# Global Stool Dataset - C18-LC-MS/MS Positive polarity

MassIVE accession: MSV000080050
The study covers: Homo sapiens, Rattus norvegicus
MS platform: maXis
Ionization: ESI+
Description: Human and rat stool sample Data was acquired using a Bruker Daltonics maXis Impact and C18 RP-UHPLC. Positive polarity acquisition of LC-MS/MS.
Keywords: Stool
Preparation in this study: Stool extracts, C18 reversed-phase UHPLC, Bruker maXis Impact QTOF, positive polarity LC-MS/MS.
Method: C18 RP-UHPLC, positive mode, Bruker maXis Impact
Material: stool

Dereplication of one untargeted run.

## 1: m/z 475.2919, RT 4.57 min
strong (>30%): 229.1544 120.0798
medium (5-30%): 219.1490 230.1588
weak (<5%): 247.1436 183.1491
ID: Ion formula C25H39N4O5+; adduct and structure open. Confidence 1.00.
Assigned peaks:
- 120.0798 C8H10N+
- 183.1491 C10H19N2O+
- 219.1490 C13H19N2O+
- 229.1544 C11H21N2O3+
- 247.1436 C14H19N2O2+

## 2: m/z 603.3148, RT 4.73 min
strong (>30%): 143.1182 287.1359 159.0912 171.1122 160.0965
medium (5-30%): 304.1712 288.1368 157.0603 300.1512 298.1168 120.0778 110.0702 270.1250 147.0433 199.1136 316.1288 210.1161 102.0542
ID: C29H43N6O8+; most likely C29H42N6O8 as [M+H]+. No structure assigned. Class: Polypeptides. Confidence 0.93.
Assigned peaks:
- 102.0542 C4H8NO2+
- 110.0702 C5H8N3+
- 143.1182 C7H15N2O+
- 147.0433 C9H7O2+
- 157.0603 C6H9N2O3+
- 159.0912 C10H11N2+
- 160.0965 C7H14NO3+
- 171.1122 C8H15N2O2+
- 270.1250 C17H18O3+•
- 298.1168 C16H16N3O3+
- 300.1512 C8H22N5O7+
- 316.1288 C16H18N3O4+

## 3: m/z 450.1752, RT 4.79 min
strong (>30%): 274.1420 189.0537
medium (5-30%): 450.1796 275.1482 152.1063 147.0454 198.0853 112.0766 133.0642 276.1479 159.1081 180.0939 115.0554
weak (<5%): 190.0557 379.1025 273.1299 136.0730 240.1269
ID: C22H28NO9+; most likely C22H27NO9 as [M+H]+. No structure assigned. Class: Organooxygen compounds. Confidence 0.94.
Assigned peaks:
- 133.0642 C9H9O+
- 152.1063 C9H14NO+
- 189.0537 C11H9O3+
- 274.1420 C16H20NO3+
- 379.1025 C18H19O9+ loss of C4H9N
- 450.1796 precursor
Chance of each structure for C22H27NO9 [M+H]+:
- O=C(O)C1OC(Oc2cc(C=CC=CC(=O)N3CCCCC3)ccc2O)C(O)C(O)C1O, p=0.17
- O=C(O)C1OC(Oc2ccc(C=CC=CC(=O)N3CCCCC3)cc2O)C(O)C(O)C1O (in silico), p=0.06
- not listed, p=0.77

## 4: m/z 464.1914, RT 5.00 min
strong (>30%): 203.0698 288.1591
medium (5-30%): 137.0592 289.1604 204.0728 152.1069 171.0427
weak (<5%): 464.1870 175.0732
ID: C23H30NO9+; most likely C23H29NO9 as [M+H]+. No structure assigned. Class: Organooxygen compounds. Confidence 0.96.
Assigned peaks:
- 137.0592 C8H9O2+
- 152.1069 C9H14NO+
- 171.0427 C11H7O2+
- 203.0698 C12H11O3+
- 288.1591 C17H22NO3+
- 464.1870 precursor
Chance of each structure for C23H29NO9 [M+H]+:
- COc1cc(C=CC=CC(=O)N2CCCCC2)ccc1OC1OC(C(=O)O)C(O)C(O)C1O (in silico), p=0.21
- COc1ccc(C=CC=CC(=O)N2CCCCC2)cc1OC1OC(C(=O)O)C(O)C(O)C1O (in silico), p=0.03
- not listed, p=0.76

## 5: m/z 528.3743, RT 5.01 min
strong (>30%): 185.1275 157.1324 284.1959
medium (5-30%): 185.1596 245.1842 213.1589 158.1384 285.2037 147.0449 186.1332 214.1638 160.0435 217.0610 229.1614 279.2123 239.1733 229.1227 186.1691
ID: C26H50N5O6+; most likely C26H49N5O6 as [M+H]+. No structure assigned. Confidence 0.91.
Assigned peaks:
- 157.1324 C8H17N2O+
- 185.1275 C9H17N2O2+
- 213.1589 C11H21N2O2+
- 217.0610 C11H9N2O3+
- 229.1227 C15H17O2+
- 245.1842 C12H25N2O3+
- 284.1959 C14H26N3O3+

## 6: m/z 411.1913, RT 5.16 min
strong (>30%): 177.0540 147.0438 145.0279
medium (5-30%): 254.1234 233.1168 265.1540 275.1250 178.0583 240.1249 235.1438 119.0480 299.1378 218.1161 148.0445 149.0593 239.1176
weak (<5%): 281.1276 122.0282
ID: C23H27N2O5+; most likely C23H26N2O5 as [M+H]+. No structure assigned. Class: Cinnamic acids and derivatives. Confidence 0.99.
Assigned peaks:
- 119.0480 C8H7O+
- 145.0279 C9H5O2+
- 147.0438 C9H7O2+
- 149.0593 C9H9O2+
- 177.0540 C10H9O3+
- 218.1161 C13H16NO2+
- 233.1168 C14H17O3+
- 235.1438 C13H19N2O2+
- 239.1176 C15H15N2O+
- 265.1540 C14H21N2O3+
- 281.1276 C17H17N2O2+
- 299.1378 C17H19N2O3+
Chance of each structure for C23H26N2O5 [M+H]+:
- COc1cc(C=CC(=O)NCCCCNC(=O)C=Cc2ccc(O)cc2)ccc1O, p=0.36
- Coumaroyl feruloylputrescine, COc1cc(C=CC(=O)N(CCCCN)C(=O)C=Cc2ccc(O)cc2)ccc1O, p=0.12
- not listed, p=0.52

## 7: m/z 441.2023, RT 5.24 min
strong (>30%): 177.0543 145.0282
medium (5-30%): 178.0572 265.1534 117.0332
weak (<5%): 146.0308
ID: Formula C24H28N2O6, ion [M+H]+. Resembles Diferuloyl putrescine (COc1cc(C=CC(=O)NCCCCNC(=O)C=Cc2ccc(O)c(OC)c2)ccc1O) but not peak for peak; possibly an isomer. (Phenols).
Assigned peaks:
- 117.0332 C8H5O+
- 145.0282 C9H5O2+
- 177.0543 C10H9O3+
- 265.1534 C14H21N2O3+

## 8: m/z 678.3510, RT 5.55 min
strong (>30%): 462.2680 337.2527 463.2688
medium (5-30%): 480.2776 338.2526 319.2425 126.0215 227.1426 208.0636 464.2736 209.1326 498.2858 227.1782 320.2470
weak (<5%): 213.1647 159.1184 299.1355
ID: C32H56NO12S+; most likely C32H55NO12S as [M+H]+. No structure assigned. Class: Steroids and steroid derivatives. Confidence 0.93.
Assigned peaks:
- 126.0215 C2H8NO3S+
- 208.0636 C7H14NO4S+
- 209.1326 C16H17+
- 227.1426 C16H19O+
- 227.1782 C17H23+
- 337.2527 C24H33O+
- 338.2526 C16H36NO6+
- 462.2680 C22H40NO9+
- 498.2858 C26H44NO6S+
Chance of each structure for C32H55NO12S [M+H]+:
- CC(CCC(=O)NCCS(=O)(=O)O)C1CCC2C3C(O)CC4CC(OC5OC(CO)C(O)C(O)C5O)CCC4(C)C3CC(O)C12C, p=0.43
- not listed, p=0.57

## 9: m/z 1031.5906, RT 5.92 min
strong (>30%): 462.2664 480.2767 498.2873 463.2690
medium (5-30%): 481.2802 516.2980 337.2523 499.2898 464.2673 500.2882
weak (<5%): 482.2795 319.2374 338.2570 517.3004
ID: Ion formula C52H91N2O14S2+; adduct and structure open. Confidence 1.00.
Assigned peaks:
- 319.2374 C19H31N2O2+
- 464.2673 C22H42NO7S+
- 500.2882 C22H46NO9S+

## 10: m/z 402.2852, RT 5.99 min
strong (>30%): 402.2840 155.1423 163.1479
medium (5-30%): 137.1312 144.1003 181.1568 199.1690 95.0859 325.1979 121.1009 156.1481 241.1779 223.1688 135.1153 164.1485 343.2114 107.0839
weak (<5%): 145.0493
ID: Ion formula C21H40NO6+; adduct and structure open. Confidence 0.96.
Assigned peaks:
- 95.0859 C7H11+
- 121.1009 C9H13+
- 137.1312 C10H17+
- 145.0493 C6H9O4+
- 155.1423 C10H19O+
- 163.1479 C12H19+
- 199.1690 C12H23O2+
- 223.1688 C14H23O2+
- 241.1779 C14H25O3+
- 343.2114 C18H31O6+ loss of C3H9N
- 402.2840 precursor

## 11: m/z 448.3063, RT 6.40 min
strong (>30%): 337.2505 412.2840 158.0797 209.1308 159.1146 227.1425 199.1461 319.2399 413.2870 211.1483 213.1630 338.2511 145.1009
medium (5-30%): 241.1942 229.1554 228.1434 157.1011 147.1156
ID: Ion formula C26H42NO5+; adduct and structure open. Class: Steroids and steroid derivatives. Confidence 1.00.
Assigned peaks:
- 145.1009 C11H13+
- 147.1156 C11H15+
- 157.1011 C12H13+
- 158.0797 C7H12NO3+
- 209.1308 C16H17+
- 211.1483 C16H19+
- 213.1630 C16H21+
- 227.1425 C16H19O+
- 241.1942 C18H25+
- 319.2399 C24H31+
- 337.2505 C24H33O+
- 412.2840 C26H38NO3+ loss of 2 H2O

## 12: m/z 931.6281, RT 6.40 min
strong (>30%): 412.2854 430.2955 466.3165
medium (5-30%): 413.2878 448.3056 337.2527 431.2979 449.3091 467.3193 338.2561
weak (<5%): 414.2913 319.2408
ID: Ion formula C52H87N2O12+; adduct and structure open. Class: Steroids and steroid derivatives. Confidence 1.00.
Assigned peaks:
- 319.2408 C24H31+
- 337.2527 C24H33O+
- 412.2854 C29H36N2+•
- 430.2955 C26H40NO4+
- 448.3056 C26H42NO5+
- 466.3165 C26H44NO6+
Chance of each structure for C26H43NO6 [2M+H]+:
- glycocholic acid, CC(CCC(=O)NCC(=O)O)C1CCC2C3C(O)CC4CC(O)CCC4(C)C3CC(O)C12C, p=0.30
- not listed, p=0.70

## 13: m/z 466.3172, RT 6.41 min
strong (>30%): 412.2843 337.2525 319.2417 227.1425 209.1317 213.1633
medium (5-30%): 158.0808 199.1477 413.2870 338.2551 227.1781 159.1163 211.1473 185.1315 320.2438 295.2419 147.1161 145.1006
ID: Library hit: glycocholic acid; C26H43NO6; [M+H]+; C12C(O)CC3CC(O)CCC3(C)C1CC(O)C1(C)C(C(C)CCC(=O)NCC(=O)O)CCC21. (Steroids and steroid derivatives).
Assigned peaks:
- 145.1006 C11H13+
- 147.1161 C11H15+
- 158.0808 C7H12NO3+
- 159.1163 C12H15+
- 185.1315 C14H17+
- 199.1477 C15H19+
- 209.1317 C16H17+
- 211.1473 C16H19+
- 213.1633 C16H21+
- 227.1425 C16H19O+
- 227.1781 C17H23+
- 319.2417 C24H31+
- 337.2525 C24H33O+
- 412.2843 C26H38NO3+ loss of 3 H2O

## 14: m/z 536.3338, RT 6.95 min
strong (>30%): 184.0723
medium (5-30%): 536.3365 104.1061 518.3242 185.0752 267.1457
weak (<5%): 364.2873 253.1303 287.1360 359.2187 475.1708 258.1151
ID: C26H51NO8P+; most likely C26H50NO8P as [M+H]+. No structure assigned. Class: Glycerophospholipids. Confidence 0.97.
Assigned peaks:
- 104.1061 C5H14NO+
- 184.0723 C5H15NO4P+
- 359.2187 C15H36O7P+
- 518.3242 C26H49NO7P+ loss of H2O
- 536.3365 precursor

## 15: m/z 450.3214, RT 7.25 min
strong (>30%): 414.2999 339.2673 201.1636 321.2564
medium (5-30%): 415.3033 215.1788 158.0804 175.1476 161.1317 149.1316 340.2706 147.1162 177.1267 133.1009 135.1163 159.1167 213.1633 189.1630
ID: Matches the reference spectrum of Glycoursodeoxycholic acid. Formula C26H43NO5, ion [M+H]+, structure CC(CCC(=O)NCC(=O)O)C1CCC2C3C(O)CC4CC(O)CCC4(C)C3CCC12C. Alternative with the same formula: glycodeoxycholic acid (CC(CCC(=O)NCC(=O)O)C1CCC2C3CCC4CC(O)CCC4(C)C3CC(O)C12C).
Assigned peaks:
- 133.1009 C10H13+
- 135.1163 C10H15+
- 147.1162 C11H15+
- 149.1316 C11H17+
- 158.0804 C7H12NO3+
- 159.1167 C12H15+
- 161.1317 C12H17+
- 175.1476 C13H19+
- 177.1267 C12H17O+
- 189.1630 C14H21+
- 201.1636 C15H21+
- 213.1633 C16H21+
- 215.1788 C16H23+
- 321.2564 C24H33+
- 339.2673 C24H35O+
- 414.2999 C26H40NO3+ loss of 2 H2O

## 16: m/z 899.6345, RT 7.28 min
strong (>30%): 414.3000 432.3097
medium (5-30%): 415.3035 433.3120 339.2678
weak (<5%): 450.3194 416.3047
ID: Ion formula C52H87N2O10+; adduct and structure open. Class: Steroids and steroid derivatives. Confidence 1.00.
Assigned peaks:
- 339.2678 C24H35O+
- 414.3000 C26H40NO3+
- 432.3097 C26H42NO4+
- 450.3194 C26H44NO5+

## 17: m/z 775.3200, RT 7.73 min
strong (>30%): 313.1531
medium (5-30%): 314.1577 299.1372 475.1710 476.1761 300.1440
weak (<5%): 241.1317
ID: C40H47N4O12+; most likely C40H46N4O12 as [M+H]+. No structure assigned. Class: Tetrapyrroles and derivatives. Confidence 0.93.
Assigned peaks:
- 241.1317 C15H17N2O+
- 299.1372 C17H19N2O3+
- 300.1440 C14H22NO6+
- 313.1531 C18H21N2O3+
- 476.1761 C20H30NO12+

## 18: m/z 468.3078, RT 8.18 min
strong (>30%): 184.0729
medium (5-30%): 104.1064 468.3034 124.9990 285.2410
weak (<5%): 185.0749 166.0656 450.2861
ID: lysophosphatidylcholine; LPC 14:0; C22H46NO7P; [M+H]+.
Assigned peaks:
- 104.1064 C5H14NO+
- 124.9990 C2H6O4P+
- 184.0729 C5H15NO4P+
- 285.2410 C17H33O3+
- 468.3034 precursor

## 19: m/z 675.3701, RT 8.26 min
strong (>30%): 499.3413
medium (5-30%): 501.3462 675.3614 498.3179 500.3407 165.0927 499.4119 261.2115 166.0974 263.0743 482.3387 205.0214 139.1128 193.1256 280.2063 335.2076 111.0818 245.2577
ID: Ion formula C35H56NaO11+; adduct and structure open. Confidence 0.96.
Assigned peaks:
- 166.0974 C10H14O2+•
- 263.0743 C10H15O8+
- 498.3179 C27H46O8+•
- 499.3413 C31H47O5+
- 675.3614 precursor

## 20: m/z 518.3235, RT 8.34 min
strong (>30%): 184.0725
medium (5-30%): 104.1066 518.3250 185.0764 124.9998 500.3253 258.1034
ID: Fragments are those of a lysophosphatidylcholine. Mass fits LPC 18:3, C26H48NO7P, as [M+H]+.
Assigned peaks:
- 104.1066 C5H14NO+
- 124.9998 C2H6O4P+
- 184.0725 C5H15NO4P+
- 518.3250 precursor

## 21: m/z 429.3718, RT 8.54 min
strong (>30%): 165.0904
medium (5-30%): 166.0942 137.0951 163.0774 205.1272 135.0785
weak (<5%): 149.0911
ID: Ion formula C29H49O2+; adduct and structure open. Confidence 0.99.
Assigned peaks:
- 137.0951 C9H13O+
- 165.0904 C10H13O2+

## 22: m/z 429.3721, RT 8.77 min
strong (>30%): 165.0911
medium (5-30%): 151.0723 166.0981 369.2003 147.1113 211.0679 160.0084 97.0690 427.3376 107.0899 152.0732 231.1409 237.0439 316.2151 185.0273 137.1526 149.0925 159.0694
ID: Ion formula C29H49O2+; adduct and structure open. Confidence 0.92.
Assigned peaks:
- 165.0911 C10H13O2+
- 166.0981 C10H14O2+•

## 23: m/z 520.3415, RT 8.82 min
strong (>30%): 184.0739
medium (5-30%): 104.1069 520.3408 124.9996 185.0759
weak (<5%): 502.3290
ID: Lipid: LPC 18:2 (C26H50NO7P, [M+H]+).
Assigned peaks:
- 104.1069 C5H14NO+
- 124.9996 C2H6O4P+
- 502.3290 C26H49NO6P+ loss of H2O
- 520.3408 precursor

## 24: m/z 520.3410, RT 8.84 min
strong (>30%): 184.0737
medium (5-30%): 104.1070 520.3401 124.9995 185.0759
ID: LPC 18:2, C26H50NO7P, [M+H]+; lysophosphatidylcholine by its class-specific fragments.
Assigned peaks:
- 104.1070 C5H14NO+
- 124.9995 C2H6O4P+
- 184.0737 C5H15NO4P+
- 520.3401 precursor

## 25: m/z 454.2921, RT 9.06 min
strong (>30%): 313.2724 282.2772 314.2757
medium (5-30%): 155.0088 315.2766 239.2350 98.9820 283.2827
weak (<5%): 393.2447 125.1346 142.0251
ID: [M+H]+ of LPE 16:0, C21H44NO7P (rule-based lipid annotation).
Assigned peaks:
- 142.0251 C2H9NO4P+
- 155.0088 C3H8O5P+
- 239.2350 C16H31O+
- 282.2772 C18H36NO+
- 313.2724 C19H37O3+

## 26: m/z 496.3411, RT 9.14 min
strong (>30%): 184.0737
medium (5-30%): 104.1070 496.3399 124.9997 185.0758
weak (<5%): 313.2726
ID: lysophosphatidylcholine; LPC 16:0; C24H50NO7P; [M+H]+.
Assigned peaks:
- 104.1070 C5H14NO+
- 124.9997 C2H6O4P+
- 313.2726 C19H37O3+
- 496.3399 precursor

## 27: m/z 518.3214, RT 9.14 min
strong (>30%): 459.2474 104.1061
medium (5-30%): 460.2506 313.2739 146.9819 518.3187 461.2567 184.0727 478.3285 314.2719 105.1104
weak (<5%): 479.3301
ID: C24H50NO7P, [M+Na]+: LPC 16:0 or an isomer (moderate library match).
Assigned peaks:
- 104.1061 C5H14NO+
- 146.9819 C2H5NaO4P+
- 313.2739 C19H37O3+
- 459.2474 C21H41NaO7P+ loss of C3H9N
- 518.3187 precursor

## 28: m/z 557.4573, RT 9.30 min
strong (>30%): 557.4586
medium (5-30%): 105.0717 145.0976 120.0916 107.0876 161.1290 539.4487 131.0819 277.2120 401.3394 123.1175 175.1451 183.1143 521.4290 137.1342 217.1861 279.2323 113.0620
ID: Not annotated.

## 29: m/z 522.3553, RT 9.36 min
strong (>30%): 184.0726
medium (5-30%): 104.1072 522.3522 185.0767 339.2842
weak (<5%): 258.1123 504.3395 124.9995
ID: [M+H]+ of LPC 18:1, C26H52NO7P (rule-based lipid annotation).
Assigned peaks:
- 104.1072 C5H14NO+
- 124.9995 C2H6O4P+
- 184.0726 C5H15NO4P+
- 522.3522 precursor

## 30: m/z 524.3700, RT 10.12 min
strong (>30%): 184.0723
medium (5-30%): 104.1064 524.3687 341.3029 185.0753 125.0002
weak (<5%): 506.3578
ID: lysophosphatidylcholine; LPC 18:0; C26H54NO7P; [M+H]+. The spectrum gives chain length, not branching or attachment site.
Assigned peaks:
- 104.1064 C5H14NO+
- 125.0002 C2H6O4P+
- 184.0723 C5H15NO4P+
- 341.3029 C21H41O3+
- 506.3578 C26H53NO6P+ loss of H2O
- 524.3687 precursor

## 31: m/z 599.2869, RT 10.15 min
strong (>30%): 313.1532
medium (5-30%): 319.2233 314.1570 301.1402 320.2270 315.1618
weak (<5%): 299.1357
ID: C34H39N4O6+; most likely C34H38N4O6 as [M+H]+. No structure assigned. Class: Tetrapyrroles and derivatives. Confidence 0.93.
Assigned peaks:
- 301.1402 C16H19N3O3+•
- 313.1532 C18H21N2O3+
Chance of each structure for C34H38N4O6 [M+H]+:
- C=CC1=C(C)C(=Cc2[nH]c(Cc3[nH]c(C=C4NC(=O)C(C)=C4C=C)c(C)c3CCC(=O)O)c(CCC(=O)OC)c2C)NC1=O, p=0.08
- C=CC1=C(C)C(=O)NC1=Cc1[nH]c(C(C)c2[nH]c(C=C3NC(=O)C(C)=C3C=C)c(C)c2CCC(=O)O)c(CCC(=O)O)c1C, p=0.07
- C=CC1=C(C)C(=O)NC1=Cc1[nH]c(Cc2[nH]c(C=C3NC(=O)C(C)=C3C=C)c(C)c2CCC(=O)OC)c(CCC(=O)O)c1C, p=0.05
- C=CC1=C(C)C(=Cc2[nH]c(Cc3[nH]c(C=C4NC(=O)C(C)=C4C=C)c(C)c3CCC(=O)OC)c(CCC(=O)O)c2C)NC1=O, p=0.04
- C=CC1=C(C)C(=Cc2[nH]c(C(C)c3[nH]c(C=C4NC(=O)C(C)=C4C=C)c(C)c3CCC(=O)O)c(CCC(=O)O)c2C)NC1=O (in silico), p=0.03
- not listed, p=0.73

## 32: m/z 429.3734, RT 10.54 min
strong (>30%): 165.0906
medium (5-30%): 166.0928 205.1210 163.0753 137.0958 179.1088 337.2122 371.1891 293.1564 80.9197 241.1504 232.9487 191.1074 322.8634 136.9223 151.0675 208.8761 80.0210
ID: Ion formula C29H49O2+; adduct and structure open. Confidence 0.90.
Assigned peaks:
- 137.0958 C9H13O+
- 163.0753 C10H11O2+
- 165.0906 C10H13O2+
- 205.1210 C13H17O2+
